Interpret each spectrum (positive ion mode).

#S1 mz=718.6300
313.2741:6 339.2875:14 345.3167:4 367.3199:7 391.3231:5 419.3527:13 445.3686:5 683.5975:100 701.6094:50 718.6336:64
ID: Tentative composition C45H84NO5+. Retention time: 8.8 min.
Peak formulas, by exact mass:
  313.2741 C19H37O3+
  339.2875 C21H39O3+
  367.3199 C23H43O3+
  419.3527 C27H47O3+
  445.3686 C29H49O3+
  683.5975 C45H79O4+ (loss of H2O + NH3)
  701.6094 C45H81O5+ (loss of NH3)
  718.6336 precursor

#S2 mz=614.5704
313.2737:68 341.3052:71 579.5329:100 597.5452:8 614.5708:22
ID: Fragments are those of a diacylglycerol. Mass fits DG 16:0_18:0, C37H72O5, as [M+NH4]+. Retention time: 8.4 min.
Peak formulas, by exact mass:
  313.2737 C19H37O3+
  341.3052 C21H41O3+
  579.5329 C37H71O4+ (loss of H2O + NH3)
  597.5452 C37H73O5+ (loss of NH3)
  614.5708 precursor

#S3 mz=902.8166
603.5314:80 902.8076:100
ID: Lipid: TG 54:3 (C57H104O6, [M+NH4]+). Retention time: 8.7 min.
Peak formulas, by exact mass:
  603.5314 C39H71O4+
  902.8076 precursor

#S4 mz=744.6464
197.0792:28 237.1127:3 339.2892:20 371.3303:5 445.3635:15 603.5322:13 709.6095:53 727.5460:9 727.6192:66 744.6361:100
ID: [M+NH4]+ of DG 18:1_26:4, C47H82O5 (rule-based lipid annotation). Retention time: 8.9 min.
Peak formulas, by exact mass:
  339.2892 C21H39O3+
  371.3303 C26H43O+
  603.5322 C39H71O4+
  709.6095 C47H81O4+ (loss of H2O + NH3)
  727.6192 C47H83O5+ (loss of NH3)

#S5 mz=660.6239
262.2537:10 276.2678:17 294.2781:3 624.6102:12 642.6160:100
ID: Ion C43H82NO3+, likely [M+H]+ of C43H81NO3; structure open. Likely class: Sphingolipids. Confidence 0.97. Retention time: 8.4 min.
Peak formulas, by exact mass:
  262.2537 C18H32N+
  276.2678 C19H34N+
  624.6102 C43H78NO+ (loss of 2 H2O)
  642.6160 C43H80NO2+ (loss of H2O)

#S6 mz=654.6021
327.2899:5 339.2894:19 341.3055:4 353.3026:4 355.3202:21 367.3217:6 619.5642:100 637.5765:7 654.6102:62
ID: diacylglycerol; DG 18:1_19:0; C40H76O5; [M+NH4]+. Retention time: 8.6 min.
Peak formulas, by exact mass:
  327.2899 C20H39O3+
  339.2894 C21H39O3+
  355.3202 C22H43O3+
  367.3217 C23H43O3+
  619.5642 C40H75O4+ (loss of H2O + NH3)
  637.5765 C40H77O5+ (loss of NH3)
  654.6102 precursor

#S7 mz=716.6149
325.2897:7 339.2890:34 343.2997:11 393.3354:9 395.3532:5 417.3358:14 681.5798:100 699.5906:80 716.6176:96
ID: DG 18:1_24:4, C45H78O5, [M+NH4]+; diacylglycerol by its class-specific fragments. Retention time: 8.5 min.
Peak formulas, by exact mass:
  325.2897 C24H37+
  339.2890 C21H39O3+
  343.2997 C24H39O+
  393.3354 C25H45O3+
  395.3532 C25H47O3+
  417.3358 C27H45O3+
  681.5798 C45H77O4+ (loss of H2O + NH3)
  699.5906 C45H79O5+ (loss of NH3)
  716.6176 precursor

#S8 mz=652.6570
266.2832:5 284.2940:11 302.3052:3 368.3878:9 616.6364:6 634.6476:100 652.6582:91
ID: Cer 42:0;O2, C42H85NO3, [M+H]+ (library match). Sum composition; the individual chains are not resolved. (ceramide). Retention time: 9.0 min.
Peak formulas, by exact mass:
  266.2832 C18H36N+
  284.2940 C18H38NO+
  302.3052 C18H40NO2+
  368.3878 C24H50NO+
  616.6364 C42H82NO+ (loss of 2 H2O)
  634.6476 C42H84NO2+ (loss of H2O)
  652.6582 precursor

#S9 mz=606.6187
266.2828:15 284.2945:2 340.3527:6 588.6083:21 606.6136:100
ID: Ion formula C40H80NO2+; adduct and structure open. Likely class: Sphingolipids. Confidence 1.00. Retention time: 8.6 min.
Peak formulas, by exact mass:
  266.2828 C18H36N+
  284.2945 C18H38NO+
  588.6083 C40H78NO+ (loss of H2O)
  606.6136 precursor

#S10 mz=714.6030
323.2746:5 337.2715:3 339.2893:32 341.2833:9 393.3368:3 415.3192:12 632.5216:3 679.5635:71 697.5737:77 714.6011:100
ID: Fragments are those of a diacylglycerol. Mass fits DG 18:1_24:5, C45H76O5, as [M+NH4]+. Retention time: 8.2 min.
Peak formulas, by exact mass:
  323.2746 C24H35+
  337.2715 C21H37O3+
  339.2893 C21H39O3+
  341.2833 C24H37O+
  415.3192 C27H43O3+
  679.5635 C45H75O4+ (loss of H2O + NH3)
  697.5737 C45H77O5+ (loss of NH3)
  714.6011 precursor

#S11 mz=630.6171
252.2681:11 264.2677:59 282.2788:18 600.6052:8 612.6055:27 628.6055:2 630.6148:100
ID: Ion formula C42H80NO2+; adduct and structure open. Likely class: Sphingolipids. Confidence 1.00. Retention time: 8.5 min.
Peak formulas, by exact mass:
  252.2681 C17H34N+
  264.2677 C18H34N+
  282.2788 C18H36NO+
  600.6052 C41H78NO+ (loss of CH2O)
  612.6055 C42H78NO+ (loss of H2O)
  630.6148 precursor

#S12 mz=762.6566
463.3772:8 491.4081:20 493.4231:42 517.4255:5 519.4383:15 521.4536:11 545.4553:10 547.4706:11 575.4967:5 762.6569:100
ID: triacylglycerol; TG 44:3; C47H84O6; [M+NH4]+. Only the total of carbons and double bonds is known. Retention time: 9.4 min.
Peak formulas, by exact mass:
  463.3772 C29H51O4+
  491.4081 C31H55O4+
  493.4231 C31H57O4+
  517.4255 C33H57O4+
  519.4383 C33H59O4+
  521.4536 C33H61O4+
  545.4553 C35H61O4+
  547.4706 C35H63O4+
  762.6569 precursor

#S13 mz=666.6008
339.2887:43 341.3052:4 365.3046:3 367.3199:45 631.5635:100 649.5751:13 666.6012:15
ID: Fragments are those of a diacylglycerol. Mass fits DG 18:1_20:1, C41H76O5, as [M+NH4]+. Retention time: 8.5 min.
Peak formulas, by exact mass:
  339.2887 C21H39O3+
  367.3199 C23H43O3+
  631.5635 C41H75O4+ (loss of H2O + NH3)
  649.5751 C41H77O5+ (loss of NH3)
  666.6012 precursor

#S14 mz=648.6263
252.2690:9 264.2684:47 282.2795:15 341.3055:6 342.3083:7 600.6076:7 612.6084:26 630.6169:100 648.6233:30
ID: Level 3: Cer 18:1;O2/24:1 | C42H81NO3 | [M+H]+. Retention time: 8.4 min.
Peak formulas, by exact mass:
  252.2690 C17H34N+
  264.2684 C18H34N+
  282.2795 C18H36NO+
  341.3055 C21H41O3+
  600.6076 C41H78NO+ (loss of CH4O2)
  612.6084 C42H78NO+ (loss of 2 H2O)
  630.6169 C42H80NO2+ (loss of H2O)
  648.6233 precursor

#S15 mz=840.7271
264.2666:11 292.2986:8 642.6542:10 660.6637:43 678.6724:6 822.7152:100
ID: Ion C50H98NO8+, likely [M+H]+ of C50H97NO8; structure open. Likely class: Sphingolipids. Confidence 0.99. Retention time: 8.8 min.
Peak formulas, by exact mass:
  264.2666 C18H34N+
  292.2986 C20H38N+
  642.6542 C44H84NO+
  660.6637 C44H86NO2+
  678.6724 C44H88NO3+
  822.7152 C50H96NO7+ (loss of H2O)

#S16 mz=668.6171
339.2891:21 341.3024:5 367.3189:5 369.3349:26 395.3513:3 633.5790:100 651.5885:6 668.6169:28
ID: DG 18:1_20:0, C41H78O5, [M+NH4]+; diacylglycerol by its class-specific fragments. Retention time: 8.9 min.
Peak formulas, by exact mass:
  339.2891 C21H39O3+
  367.3189 C23H43O3+
  369.3349 C23H45O3+
  633.5790 C41H77O4+ (loss of H2O + NH3)
  651.5885 C41H79O5+ (loss of NH3)
  668.6169 precursor

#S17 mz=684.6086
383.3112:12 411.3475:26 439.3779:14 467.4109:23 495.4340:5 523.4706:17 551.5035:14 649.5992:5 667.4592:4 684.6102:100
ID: triacylglycerol; TG 38:0; C41H78O6; [M+NH4]+. Retention time: 9.1 min.
Peak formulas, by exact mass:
  411.3475 C25H47O4+
  439.3779 C27H51O4+
  467.4109 C29H55O4+
  523.4706 C33H63O4+
  551.5035 C35H67O4+
  684.6102 precursor

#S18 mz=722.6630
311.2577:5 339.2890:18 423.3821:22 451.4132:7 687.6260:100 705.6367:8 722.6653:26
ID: Head-group and chain ions give diacylglycerol: DG 18:1_24:1, C45H84O5, [M+NH4]+. Retention time: 9.3 min.
Peak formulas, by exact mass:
  311.2577 C19H35O3+
  339.2890 C21H39O3+
  423.3821 C27H51O3+
  451.4132 C29H55O3+
  687.6260 C45H83O4+ (loss of H2O + NH3)
  705.6367 C45H85O5+ (loss of NH3)
  722.6653 precursor

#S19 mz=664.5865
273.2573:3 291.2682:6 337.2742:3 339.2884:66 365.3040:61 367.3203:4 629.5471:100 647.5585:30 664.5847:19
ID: diacylglycerol; DG 18:1_20:2; C41H74O5; [M+NH4]+. Retention time: 8.2 min.
Peak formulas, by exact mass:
  291.2682 C20H35O+
  339.2884 C21H39O3+
  365.3040 C23H41O3+
  367.3203 C23H43O3+
  629.5471 C41H73O4+ (loss of H2O + NH3)
  647.5585 C41H75O5+ (loss of NH3)
  664.5847 precursor

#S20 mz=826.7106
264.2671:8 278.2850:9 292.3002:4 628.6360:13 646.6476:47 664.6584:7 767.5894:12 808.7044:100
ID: Ion C49H96NO8+, likely [M+H]+ of C49H95NO8; structure open. Likely class: Sphingolipids. Confidence 0.99. Retention time: 8.5 min.
Peak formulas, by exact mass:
  264.2671 C18H34N+
  278.2850 C19H36N+
  628.6360 C43H82NO+
  646.6476 C43H84NO2+
  664.6584 C43H86NO3+
  808.7044 C49H94NO7+ (loss of H2O)

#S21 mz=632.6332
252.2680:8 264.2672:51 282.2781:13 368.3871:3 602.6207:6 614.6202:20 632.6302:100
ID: Ion formula C42H82NO2+; adduct and structure open. Likely class: Sphingolipids. Confidence 1.00. Retention time: 8.9 min.
Peak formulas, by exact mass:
  252.2680 C17H34N+
  264.2672 C18H34N+
  282.2781 C18H36NO+
  368.3871 C24H50NO+
  602.6207 C41H80NO+ (loss of CH2O)
  614.6202 C42H80NO+ (loss of H2O)
  632.6302 precursor

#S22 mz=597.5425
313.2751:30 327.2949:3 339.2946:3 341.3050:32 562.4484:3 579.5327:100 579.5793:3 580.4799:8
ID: Ion C37H73O5+, likely [M+H]+ of C37H72O5; structure open. Likely class: Glycerolipids. Confidence 0.98. Retention time: 8.4 min.
Peak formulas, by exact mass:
  313.2751 C19H37O3+
  341.3050 C21H41O3+
  579.5327 C37H71O4+ (loss of H2O)

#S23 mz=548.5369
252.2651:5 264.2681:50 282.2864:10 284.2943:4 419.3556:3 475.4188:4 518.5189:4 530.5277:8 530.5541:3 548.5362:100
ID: Head-group and chain ions give ceramide: Cer 18:1;O2/18:0, C36H71NO3, [M+H-H2O]+. Retention time: 8.8 min.
Peak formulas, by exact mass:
  264.2681 C18H34N+
  284.2943 C18H38NO+
  530.5277 C36H68NO+ (loss of H2O)
  548.5362 precursor

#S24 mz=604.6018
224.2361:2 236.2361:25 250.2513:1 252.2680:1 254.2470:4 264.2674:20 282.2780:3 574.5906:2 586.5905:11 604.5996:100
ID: Ion formula C40H78NO2+; adduct and structure open. Likely class: Sphingolipids. Confidence 0.99. Retention time: 8.5 min.
Peak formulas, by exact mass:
  224.2361 C15H30N+
  236.2361 C16H30N+
  252.2680 C17H34N+
  254.2470 C16H32NO+
  264.2674 C18H34N+
  282.2780 C18H36NO+
  574.5906 C39H76NO+ (loss of CH2O)
  586.5905 C40H76NO+ (loss of H2O)
  604.5996 precursor

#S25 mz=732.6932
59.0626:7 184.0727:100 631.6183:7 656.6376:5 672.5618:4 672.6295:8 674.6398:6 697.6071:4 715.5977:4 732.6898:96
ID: Not annotated. Retention time: 8.6 min.

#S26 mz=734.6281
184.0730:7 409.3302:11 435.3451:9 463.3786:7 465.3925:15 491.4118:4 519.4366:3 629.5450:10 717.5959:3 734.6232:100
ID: Lipid: TG 42:3 (C45H80O6, [M+NH4]+). Sum composition; the individual chains are not resolved. Retention time: 9.1 min.
Peak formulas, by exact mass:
  409.3302 C25H45O4+
  435.3451 C27H47O4+
  463.3786 C29H51O4+
  465.3925 C29H53O4+
  491.4118 C31H55O4+
  734.6232 precursor

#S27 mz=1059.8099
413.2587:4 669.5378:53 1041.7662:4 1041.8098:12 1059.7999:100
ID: Not annotated. Retention time: 8.4 min.

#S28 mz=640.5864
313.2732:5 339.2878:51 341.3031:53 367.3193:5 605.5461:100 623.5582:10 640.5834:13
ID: Fragments are those of a diacylglycerol. Mass fits DG 18:0_18:1, C39H74O5, as [M+NH4]+. Retention time: 8.5 min.
Peak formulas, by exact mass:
  313.2732 C19H37O3+
  339.2878 C21H39O3+
  341.3031 C21H41O3+
  367.3193 C23H43O3+
  605.5461 C39H73O4+ (loss of H2O + NH3)
  623.5582 C39H75O5+ (loss of NH3)
  640.5834 precursor

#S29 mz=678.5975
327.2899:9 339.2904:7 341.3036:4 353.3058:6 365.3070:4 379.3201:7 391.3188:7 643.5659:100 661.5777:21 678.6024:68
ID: Ion C42H80NO5+, likely [M+NH4]+ of C42H76O5; structure open. Likely class: Glycerolipids. Confidence 1.00. Retention time: 8.4 min.
Peak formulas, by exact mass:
  327.2899 C20H39O3+
  339.2904 C21H39O3+
  353.3058 C22H41O3+
  379.3201 C24H43O3+
  391.3188 C25H43O3+
  643.5659 C42H75O4+ (loss of H2O + NH3)
  661.5777 C42H77O5+ (loss of NH3)
  678.6024 precursor

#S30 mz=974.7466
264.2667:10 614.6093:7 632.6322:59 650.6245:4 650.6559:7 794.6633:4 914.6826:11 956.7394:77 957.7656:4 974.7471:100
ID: Ion C54H104NO13+, likely [M+H]+ of C54H103NO13; structure open. Likely class: Sphingolipids. Confidence 0.96. Retention time: 8.2 min.
Peak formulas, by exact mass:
  264.2667 C18H34N+
  614.6093 C38H80NO4+
  632.6322 C42H82NO2+
  794.6633 C51H88NO5+
  956.7394 C54H102NO12+ (loss of H2O)
  974.7471 precursor

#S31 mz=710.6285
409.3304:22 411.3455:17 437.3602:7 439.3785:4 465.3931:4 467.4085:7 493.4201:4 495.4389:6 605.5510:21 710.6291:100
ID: Level 3: TG 40:1 | C43H80O6 | [M+NH4]+. Retention time: 9.3 min.
Peak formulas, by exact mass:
  409.3304 C25H45O4+
  411.3455 C25H47O4+
  437.3602 C27H49O4+
  439.3785 C27H51O4+
  465.3931 C29H53O4+
  467.4085 C29H55O4+
  495.4389 C31H59O4+
  605.5510 C39H73O4+
  710.6291 precursor

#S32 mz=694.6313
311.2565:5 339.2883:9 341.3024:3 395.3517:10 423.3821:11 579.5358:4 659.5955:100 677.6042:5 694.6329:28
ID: Ion C43H84NO5+, likely [M+NH4]+ of C43H80O5; structure open. Likely class: Glycerolipids. Confidence 0.99. Retention time: 9.0 min.
Peak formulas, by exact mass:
  311.2565 C19H35O3+
  339.2883 C21H39O3+
  395.3517 C25H47O3+
  423.3821 C27H51O3+
  659.5955 C43H79O4+ (loss of H2O + NH3)
  677.6042 C43H81O5+ (loss of NH3)
  694.6329 precursor

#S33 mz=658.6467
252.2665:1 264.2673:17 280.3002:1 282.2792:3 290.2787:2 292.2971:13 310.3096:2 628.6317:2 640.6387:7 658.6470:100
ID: Ion formula C44H84NO2+; adduct and structure open. Likely class: Sphingolipids. Confidence 1.00. Retention time: 8.9 min.
Peak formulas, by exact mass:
  264.2673 C18H34N+
  280.3002 C19H38N+
  282.2792 C18H36NO+
  310.3096 C20H40NO+
  640.6387 C44H82NO+ (loss of H2O)
  658.6470 precursor

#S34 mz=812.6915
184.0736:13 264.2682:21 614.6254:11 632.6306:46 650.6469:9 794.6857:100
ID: Ion C48H94NO8+, likely [M+H]+ of C48H93NO8; structure open. Likely class: Sphingolipids. Confidence 1.00. Retention time: 8.4 min.
Peak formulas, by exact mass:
  184.0736 C9H12O4+•
  264.2682 C18H34N+
  614.6254 C42H80NO+
  632.6306 C42H82NO2+
  650.6469 C42H84NO3+
  794.6857 C48H92NO7+ (loss of H2O)

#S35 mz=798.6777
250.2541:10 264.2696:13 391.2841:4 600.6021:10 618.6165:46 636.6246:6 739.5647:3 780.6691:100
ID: Ion C47H92NO8+, likely [M+H]+ of C47H91NO8; structure open. Likely class: Sphingolipids. Confidence 1.00. Retention time: 8.2 min.
Peak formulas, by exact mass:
  250.2541 C17H32N+
  264.2696 C18H34N+
  618.6165 C41H80NO2+
  636.6246 C41H82NO3+
  780.6691 C47H90NO7+ (loss of H2O)

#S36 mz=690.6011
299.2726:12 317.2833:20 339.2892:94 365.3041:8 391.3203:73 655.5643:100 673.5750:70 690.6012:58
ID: diacylglycerol; DG 18:1_22:3; C43H76O5; [M+NH4]+. Retention time: 8.3 min.
Peak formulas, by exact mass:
  299.2726 C22H35+
  317.2833 C22H37O+
  339.2892 C21H39O3+
  365.3041 C23H41O3+
  391.3203 C25H43O3+
  655.5643 C43H75O4+ (loss of H2O + NH3)
  673.5750 C43H77O5+ (loss of NH3)
  690.6012 precursor

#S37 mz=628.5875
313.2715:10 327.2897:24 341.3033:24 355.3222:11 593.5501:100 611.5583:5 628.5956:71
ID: [M+NH4]+ of DG 35:0, C38H74O5 (rule-based lipid annotation). Only the total of carbons and double bonds is known. Retention time: 8.6 min.
Peak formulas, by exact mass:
  313.2715 C19H37O3+
  327.2897 C20H39O3+
  341.3033 C21H41O3+
  355.3222 C22H43O3+
  593.5501 C38H73O4+ (loss of H2O + NH3)
  611.5583 C38H75O5+ (loss of NH3)

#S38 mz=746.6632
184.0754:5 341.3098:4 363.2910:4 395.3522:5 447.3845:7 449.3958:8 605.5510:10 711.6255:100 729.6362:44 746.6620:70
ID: Ion C47H88NO5+, likely [M+NH4]+ of C47H84O5; structure open. Likely class: Glycerolipids. Confidence 0.97. Retention time: 9.1 min.
Peak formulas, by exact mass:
  184.0754 C12H10NO+
  395.3522 C25H47O3+
  447.3845 C29H51O3+
  449.3958 C29H53O3+
  605.5510 C39H73O4+
  711.6255 C47H83O4+ (loss of H2O + NH3)
  729.6362 C47H85O5+ (loss of NH3)
  746.6620 precursor

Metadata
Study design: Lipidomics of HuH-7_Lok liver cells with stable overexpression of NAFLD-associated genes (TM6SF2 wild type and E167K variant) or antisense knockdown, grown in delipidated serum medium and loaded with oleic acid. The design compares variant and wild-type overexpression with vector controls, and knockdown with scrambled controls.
Method: positive mode QTOF
Run type: pooled QC
Study: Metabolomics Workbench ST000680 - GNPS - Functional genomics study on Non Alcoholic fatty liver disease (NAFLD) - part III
